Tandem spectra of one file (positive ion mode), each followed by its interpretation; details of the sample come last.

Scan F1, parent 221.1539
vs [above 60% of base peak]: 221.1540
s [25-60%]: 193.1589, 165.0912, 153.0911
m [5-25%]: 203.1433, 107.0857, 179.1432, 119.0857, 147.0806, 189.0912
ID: Composition C14H21O2+; not identified further. Confidence 1.00. Observed at 10.5 min.

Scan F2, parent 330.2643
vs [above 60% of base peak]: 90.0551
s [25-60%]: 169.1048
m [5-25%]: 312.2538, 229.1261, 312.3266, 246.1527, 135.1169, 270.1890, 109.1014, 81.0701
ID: Assigned ions: 312.2538 C18H34NO3+, 90.0551 C3H8NO2+. Likely formula C18H35NO4 ([M+H]+, ion C18H36NO4+). Likely class: Carboxylic acids and derivatives. Confidence 0.99. Observed at 10.5 min.

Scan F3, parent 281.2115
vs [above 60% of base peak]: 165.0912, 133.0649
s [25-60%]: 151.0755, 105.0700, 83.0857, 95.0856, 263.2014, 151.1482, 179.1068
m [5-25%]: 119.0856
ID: Main product ions: 165.0912 C10H13O2+, 151.0755 C9H11O2+, 133.0649 C9H9O+, 105.0700 C8H9+. Composition C17H29O3+; not identified further. Confidence 1.00. Observed at 10.6 min.

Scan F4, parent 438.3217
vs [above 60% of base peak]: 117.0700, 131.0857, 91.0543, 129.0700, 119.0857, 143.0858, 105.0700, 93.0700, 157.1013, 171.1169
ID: Composition C25H44NO5+; not identified further. Confidence 0.99. Observed at 10.6 min.

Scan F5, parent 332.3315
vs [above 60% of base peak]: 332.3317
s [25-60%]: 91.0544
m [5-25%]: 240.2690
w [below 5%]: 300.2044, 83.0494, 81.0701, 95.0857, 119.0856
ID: Assigned ions: 240.2690 C16H34N+, 91.0544 C7H7+, 81.0701 C6H9+. Benzyl-dimethyl-tetradecylammonium, CCCCCCCCCCCCCC[N+](C)(C)Cc1ccccc1 or a close isomer (C23H42N, [M]+). Likely class: Benzene and substituted derivatives. Confidence 0.93. Observed at 10.7 min.
Structure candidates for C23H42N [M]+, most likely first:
Benzyl-dimethyl-tetradecylammonium, CCCCCCCCCCCCCC[N+](C)(C)Cc1ccccc1, p=0.93
none of these, p=0.07

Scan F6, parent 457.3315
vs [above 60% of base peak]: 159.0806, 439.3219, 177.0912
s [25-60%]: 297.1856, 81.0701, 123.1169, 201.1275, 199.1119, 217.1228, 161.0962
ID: Fragments: 439.3219 C29H43O3+, 297.1856 C20H25O2+, 177.0912 C11H13O2+, 159.0806 C11H11O+. Composition C29H45O4+; not identified further. Confidence 1.00. Observed at 10.7 min.

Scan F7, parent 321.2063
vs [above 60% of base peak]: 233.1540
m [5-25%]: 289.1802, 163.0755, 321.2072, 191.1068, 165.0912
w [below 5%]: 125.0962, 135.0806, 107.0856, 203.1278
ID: Main product ions: 289.1802 C18H25O3+, 233.1540 C15H21O2+. Composition C19H29O4+; not identified further. Confidence 0.99. Observed at 10.7 min.

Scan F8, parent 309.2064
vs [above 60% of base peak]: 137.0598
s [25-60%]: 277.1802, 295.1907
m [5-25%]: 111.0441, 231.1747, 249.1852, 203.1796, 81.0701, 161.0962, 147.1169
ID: Composition C18H29O4+; not identified further. Confidence 0.98. Observed at 10.7 min.

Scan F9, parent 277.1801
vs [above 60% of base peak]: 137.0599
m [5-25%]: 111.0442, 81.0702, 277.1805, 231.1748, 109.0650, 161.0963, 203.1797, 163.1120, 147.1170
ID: Main product ions: 231.1748 C16H23O+, 161.0963 C11H13O+, 137.0599 C8H9O2+, 111.0442 C6H7O2+, 109.0650 C7H9O+, 81.0702 C6H9+. Composition C17H25O3+; not identified further. Confidence 1.00. Observed at 10.7 min.

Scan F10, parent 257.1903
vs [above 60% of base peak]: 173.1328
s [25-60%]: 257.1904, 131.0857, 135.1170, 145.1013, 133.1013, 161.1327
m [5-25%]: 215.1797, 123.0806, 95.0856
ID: Main product ions: 173.1328 C13H17+, 131.0857 C10H11+. Composition C18H25O+; not identified further. Confidence 1.00. Observed at 10.7 min.

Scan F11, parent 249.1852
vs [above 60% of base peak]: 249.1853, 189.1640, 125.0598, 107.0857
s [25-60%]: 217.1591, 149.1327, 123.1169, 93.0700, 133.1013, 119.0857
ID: Fragment formulas: 217.1591 C15H21O+, 189.1640 C14H21+, 125.0598 C7H9O2+, 107.0857 C8H11+. Composition C16H25O2+; not identified further. Confidence 1.00. Observed at 10.7 min.

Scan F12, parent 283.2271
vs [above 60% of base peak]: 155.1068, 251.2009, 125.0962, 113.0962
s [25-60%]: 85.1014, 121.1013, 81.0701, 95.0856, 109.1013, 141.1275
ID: Peaks explained: 251.2009 C16H27O2+, 155.1068 C9H15O2+, 125.0962 C8H13O+, 121.1013 C9H13+, 113.0962 C7H13O+, 85.1014 C6H13+. Composition C17H31O3+; not identified further. Likely class: Fatty Acyls. Confidence 1.00. Observed at 10.8 min.

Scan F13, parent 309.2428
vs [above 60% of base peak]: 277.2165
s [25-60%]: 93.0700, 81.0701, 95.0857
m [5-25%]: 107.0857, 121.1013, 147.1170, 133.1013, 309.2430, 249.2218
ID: Peaks explained: 277.2165 C18H29O2+, 121.1013 C9H13+, 107.0857 C8H11+, 95.0857 C7H11+, 93.0700 C7H9+, 81.0701 C6H9+. Composition C19H33O3+; not identified further. Likely class: Fatty Acyls. Confidence 1.00. Observed at 10.8 min.

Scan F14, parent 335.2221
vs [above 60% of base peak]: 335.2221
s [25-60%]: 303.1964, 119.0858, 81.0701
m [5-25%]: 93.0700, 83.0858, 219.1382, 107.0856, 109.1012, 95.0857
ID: Main product ions: 303.1964 C19H27O3+, 219.1382 C14H19O2+, 119.0858 C9H11+, 93.0700 C7H9+, 83.0858 C6H11+, 81.0701 C6H9+. Composition C20H31O4+; not identified further. Confidence 1.00. Observed at 10.8 min.

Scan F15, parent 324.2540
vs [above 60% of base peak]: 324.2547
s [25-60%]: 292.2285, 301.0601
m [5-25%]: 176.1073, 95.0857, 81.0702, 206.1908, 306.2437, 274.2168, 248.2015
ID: Assigned ions: 292.2285 C18H30NO2+, 176.1073 C11H14NO+. Composition C19H34NO3+; not identified further. Confidence 0.99. Observed at 10.9 min.

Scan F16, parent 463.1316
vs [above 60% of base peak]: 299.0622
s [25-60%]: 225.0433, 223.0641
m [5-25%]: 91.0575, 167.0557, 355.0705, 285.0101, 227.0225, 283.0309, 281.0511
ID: Fragment formulas: 299.0622 C16H9F2N2O2+, 91.0575 C4H11S+. Composition C23H22F3N2O3S+; not identified further. Confidence 0.92. Observed at 10.9 min.

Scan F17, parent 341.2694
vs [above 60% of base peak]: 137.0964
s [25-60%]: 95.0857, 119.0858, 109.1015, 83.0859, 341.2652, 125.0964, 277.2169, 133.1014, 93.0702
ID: Composition C20H37O4+; not identified further. Confidence 0.99. Observed at 10.9 min.

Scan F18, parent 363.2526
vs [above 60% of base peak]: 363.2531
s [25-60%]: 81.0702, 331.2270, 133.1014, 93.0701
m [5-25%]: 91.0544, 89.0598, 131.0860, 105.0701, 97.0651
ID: Main product ions: 331.2270 C21H31O3+, 133.1014 C10H13+, 81.0702 C6H9+. Composition C22H35O4+; not identified further. Confidence 0.91. Observed at 10.9 min.

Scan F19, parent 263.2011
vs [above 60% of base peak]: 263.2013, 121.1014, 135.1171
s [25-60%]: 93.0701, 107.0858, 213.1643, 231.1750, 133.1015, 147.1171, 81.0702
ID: Fragment formulas: 135.1171 C10H15+, 121.1014 C9H13+, 93.0701 C7H9+. Composition C17H27O2+; not identified further. Confidence 1.00. Observed at 11.0 min.

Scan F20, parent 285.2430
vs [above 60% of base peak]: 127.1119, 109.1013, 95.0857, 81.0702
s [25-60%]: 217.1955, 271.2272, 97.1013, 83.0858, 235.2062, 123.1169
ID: Assigned ions: 271.2272 C16H31O3+, 217.1955 C16H25+, 127.1119 C8H15O+, 109.1013 C8H13+, 95.0857 C7H11+, 81.0702 C6H9+. Composition C17H33O3+; not identified further. Confidence 0.97. Observed at 11.0 min.

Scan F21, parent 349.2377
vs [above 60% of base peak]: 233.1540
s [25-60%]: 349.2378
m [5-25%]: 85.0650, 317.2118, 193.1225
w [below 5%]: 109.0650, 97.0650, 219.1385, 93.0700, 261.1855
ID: Assigned ions: 317.2118 C20H29O3+, 233.1540 C15H21O2+, 193.1225 C12H17O2+, 85.0650 C5H9O+. Composition C21H33O4+; not identified further. Confidence 1.00. Observed at 11.0 min.

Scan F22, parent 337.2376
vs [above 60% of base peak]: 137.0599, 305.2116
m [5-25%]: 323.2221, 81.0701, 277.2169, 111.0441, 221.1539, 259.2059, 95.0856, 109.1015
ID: Main product ions: 323.2221 C19H31O4+, 305.2116 C19H29O3+, 137.0599 C8H9O2+. Composition C20H33O4+; not identified further. Confidence 1.00. Observed at 11.0 min.

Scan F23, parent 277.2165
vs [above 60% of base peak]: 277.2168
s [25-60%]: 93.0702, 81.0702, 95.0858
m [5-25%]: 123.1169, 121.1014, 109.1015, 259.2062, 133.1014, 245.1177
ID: Fragment formulas: 123.1169 C9H15+, 95.0858 C7H11+, 93.0702 C7H9+, 81.0702 C6H9+. Composition C18H29O2+; not identified further. Confidence 1.00. Observed at 11.0 min.

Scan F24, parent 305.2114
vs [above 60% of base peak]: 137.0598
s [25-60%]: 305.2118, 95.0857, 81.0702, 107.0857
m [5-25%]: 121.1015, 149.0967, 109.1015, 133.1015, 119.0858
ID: Fragment formulas: 137.0598 C8H9O2+, 95.0857 C7H11+. Composition C19H29O3+; not identified further. Confidence 0.98. Observed at 11.0 min.

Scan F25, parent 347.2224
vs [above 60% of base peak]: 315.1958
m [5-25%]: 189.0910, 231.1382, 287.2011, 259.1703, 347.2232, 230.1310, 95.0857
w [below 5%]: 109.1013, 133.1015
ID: Fragments: 315.1958 C20H27O3+, 189.0910 C12H13O2+. Likely formula C21H30O4 ([M+H]+, ion C21H31O4+). Confidence 0.92. Observed at 11.1 min.

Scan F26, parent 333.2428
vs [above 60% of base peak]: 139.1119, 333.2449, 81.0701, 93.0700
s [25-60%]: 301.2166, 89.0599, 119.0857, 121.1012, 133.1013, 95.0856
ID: Unassigned. Observed at 11.1 min.

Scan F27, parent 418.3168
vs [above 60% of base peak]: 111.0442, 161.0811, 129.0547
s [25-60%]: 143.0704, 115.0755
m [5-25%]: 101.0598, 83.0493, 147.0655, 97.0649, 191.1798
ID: Fragment formulas: 161.0811 C7H13O4+, 111.0442 C6H7O2+. Composition C22H44NO6+; not identified further. Confidence 1.00. Observed at 11.1 min.

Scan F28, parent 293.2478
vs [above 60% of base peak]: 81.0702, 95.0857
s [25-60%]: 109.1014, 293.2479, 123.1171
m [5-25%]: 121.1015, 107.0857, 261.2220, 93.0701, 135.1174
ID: Fragments: 123.1171 C9H15+, 121.1015 C9H13+, 109.1014 C8H13+, 107.0857 C8H11+, 95.0857 C7H11+, 81.0702 C6H9+. Likely formula C19H32O2 ([M+H]+, ion C19H33O2+). Likely class: Fatty Acyls. Confidence 0.93. Observed at 11.2 min.

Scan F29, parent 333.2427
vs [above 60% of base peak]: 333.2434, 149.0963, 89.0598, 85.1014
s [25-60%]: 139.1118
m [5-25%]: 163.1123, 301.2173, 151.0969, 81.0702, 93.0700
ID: Fragments: 163.1123 C11H15O+, 149.0963 C10H13O+, 139.1118 C9H15O+, 85.1014 C6H13+. Composition C21H33O3+; not identified further. Confidence 1.00. Observed at 11.2 min.

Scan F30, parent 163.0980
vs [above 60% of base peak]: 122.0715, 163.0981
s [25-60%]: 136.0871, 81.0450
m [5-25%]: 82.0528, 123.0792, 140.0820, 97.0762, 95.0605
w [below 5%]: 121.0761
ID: Assigned ions: 136.0871 C7H10N3+, 122.0715 C6H8N3+, 97.0762 C5H9N2+, 95.0605 C5H7N2+, 81.0450 C4H5N2+. Composition C8H11N4+; not identified further. Confidence 1.00. Observed at 11.2 min.

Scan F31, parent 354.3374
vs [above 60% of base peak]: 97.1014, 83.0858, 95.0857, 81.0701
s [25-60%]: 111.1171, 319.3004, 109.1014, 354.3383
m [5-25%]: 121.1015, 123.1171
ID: Fragment formulas: 97.1014 C7H13+, 95.0857 C7H11+, 83.0858 C6H11+. Composition C22H44NO2+; not identified further. Confidence 0.96. Observed at 11.3 min.

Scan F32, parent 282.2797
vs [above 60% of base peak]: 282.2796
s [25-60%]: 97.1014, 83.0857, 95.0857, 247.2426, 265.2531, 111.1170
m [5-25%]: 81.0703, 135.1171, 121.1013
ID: Fragments: 97.1014 C7H13+, 95.0857 C7H11+, 83.0857 C6H11+. Composition C18H36NO+; not identified further. Likely class: Fatty Acyls. May be an in-source fragment. Confidence 1.00. Observed at 11.3 min.

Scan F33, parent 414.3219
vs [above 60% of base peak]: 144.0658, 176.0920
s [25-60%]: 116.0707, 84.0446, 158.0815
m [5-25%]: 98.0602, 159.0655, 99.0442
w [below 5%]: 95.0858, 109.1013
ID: Assigned ions: 176.0920 C7H14NO4+, 144.0658 C6H10NO3+. Likely formula C23H43NO5 ([M+H]+, ion C23H44NO5+). Likely class: Carboxylic acids and derivatives. Confidence 0.99. Observed at 11.3 min.
Structure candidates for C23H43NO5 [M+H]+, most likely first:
dimethyl 2-(hexadecanoylamino)pentanedioate, CCCCCCCCCCCCCCCC(=O)NC(CCC(=O)OC)C(=O)OC, p=0.30
none of these, p=0.70

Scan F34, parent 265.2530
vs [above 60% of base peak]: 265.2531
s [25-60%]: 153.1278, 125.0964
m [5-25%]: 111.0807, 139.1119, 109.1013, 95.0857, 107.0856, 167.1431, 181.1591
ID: Fragments: 153.1278 C10H17O+, 139.1119 C9H15O+, 125.0964 C8H13O+, 111.0807 C7H11O+, 109.1013 C8H13+, 95.0857 C7H11+. Composition C18H33O+; not identified further. Confidence 1.00. May be an in-source fragment of F32. Observed at 11.4 min.

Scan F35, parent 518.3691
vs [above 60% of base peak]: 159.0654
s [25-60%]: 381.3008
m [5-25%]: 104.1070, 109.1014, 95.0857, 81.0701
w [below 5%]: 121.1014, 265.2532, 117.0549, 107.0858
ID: Fragment formulas: 381.3008 C23H41O4+, 159.0654 C7H11O4+, 121.1014 C9H13+, 109.1014 C8H13+, 95.0857 C7H11+, 81.0701 C6H9+. Likely formula C27H48O8 ([M+NH4]+, ion C27H52NO8+). Confidence 0.98. Observed at 11.4 min.
Structure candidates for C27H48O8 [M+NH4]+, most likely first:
2,3-diacetyloxypropyl 12-acetyloxyoctadecanoate, CCCCCCC(CCCCCCCCCCC(=O)OCC(COC(C)=O)OC(C)=O)OC(C)=O, p=0.45
1,3-diacetyloxypropan-2-yl 12-acetyloxyoctadecanoate, CCCCCCC(CCCCCCCCCCC(=O)OC(COC(C)=O)COC(C)=O)OC(C)=O, p=0.07
CCCCCCCC(CCCCCCCCCC(=O)OCC(COC(C)=O)OC(C)=O)OC(C)=O, p=0.06
2,3-diacetyloxypropyl 9-acetyloxyoctadecanoate, CCCCCCCCCC(CCCCCCCC(=O)OCC(COC(C)=O)OC(C)=O)OC(C)=O, p=0.04
1,3-diacetyloxypropan-2-yl 10-acetyloxyoctadecanoate, CCCCCCCCC(CCCCCCCCC(=O)OC(COC(C)=O)COC(C)=O)OC(C)=O, p=0.03
none of these, p=0.35

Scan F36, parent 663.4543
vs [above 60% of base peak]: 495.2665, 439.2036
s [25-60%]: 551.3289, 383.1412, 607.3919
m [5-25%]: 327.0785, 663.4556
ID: Fragments: 551.3289 C34H48O4P+, 495.2665 C30H40O4P+, 439.2036 C26H32O4P+, 383.1412 C22H24O4P+. [M+H]+, C42H63O4P, CC(C)(C)c1ccc(OP(=O)(Oc2ccc(C(C)(C)C)cc2C(C)(C)C)Oc2ccc(C(C)(C)C)cc2C(C)(C)C)c(C(C)(C)C)c1, Tris(2,4-di-tert-butylphenyl)phosphate [level 2]. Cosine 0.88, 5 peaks. Observed at 11.4 min.

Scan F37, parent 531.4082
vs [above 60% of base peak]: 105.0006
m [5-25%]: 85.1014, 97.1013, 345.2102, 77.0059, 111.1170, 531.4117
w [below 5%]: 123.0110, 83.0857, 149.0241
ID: Peaks explained: 345.2102 C18H33O4S+, 111.1170 C8H15+, 105.0006 C3H5O2S+, 97.1013 C7H13+, 85.1014 C6H13+, 77.0059 C2H5OS+. Likely formula C30H58O5S ([M+H]+, ion C30H59O5S+). Likely class: Carboxylic acids and derivatives. Confidence 0.96. Observed at 11.4 min.
Structure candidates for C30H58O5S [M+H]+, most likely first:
Didodecyl 3,3'-sulphinylbispropionate, CCCCCCCCCCCCOC(=O)CC[S+]([O-])CCC(=O)OCCCCCCCCCCCC, p=0.44
CCCCCCCCCCCCOC(=O)CCSCCC(=O)OCCCCCCC(O)CCCCC, p=0.04
CCCCCCCCCCCCOC(=O)CCSCC(O)C(=O)OCCCCCCCCCCCC, p=0.03
CCCCCCCCCCCCOC(=O)CCSCCC(=O)OCCCCCCCCCCCCO (in silico), p=0.03
none of these, p=0.46

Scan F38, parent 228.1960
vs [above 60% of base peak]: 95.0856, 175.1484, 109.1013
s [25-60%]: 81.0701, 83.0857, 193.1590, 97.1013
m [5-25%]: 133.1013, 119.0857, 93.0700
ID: Assigned ions: 193.1590 C13H21O+, 175.1484 C13H19+, 109.1013 C8H13+, 95.0856 C7H11+, 83.0857 C6H11+, 81.0701 C6H9+. Composition C13H26NO2+; not identified further. Likely class: Fatty Acyls. Confidence 1.00. Observed at 11.5 min.

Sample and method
Source given for the study: environmental samples
Mass spectrometer: Q Exactive
Study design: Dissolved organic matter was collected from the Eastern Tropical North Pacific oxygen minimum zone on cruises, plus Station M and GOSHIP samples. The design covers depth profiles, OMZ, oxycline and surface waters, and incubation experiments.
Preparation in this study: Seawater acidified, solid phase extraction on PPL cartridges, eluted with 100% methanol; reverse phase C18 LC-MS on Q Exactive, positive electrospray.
Extract: solid phase extraction (PPL), methanol
Material: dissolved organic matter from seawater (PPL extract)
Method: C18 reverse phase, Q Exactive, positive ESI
Study: Lab ETNP 2017 and 2018
Keywords: DOM, marine metabolomes
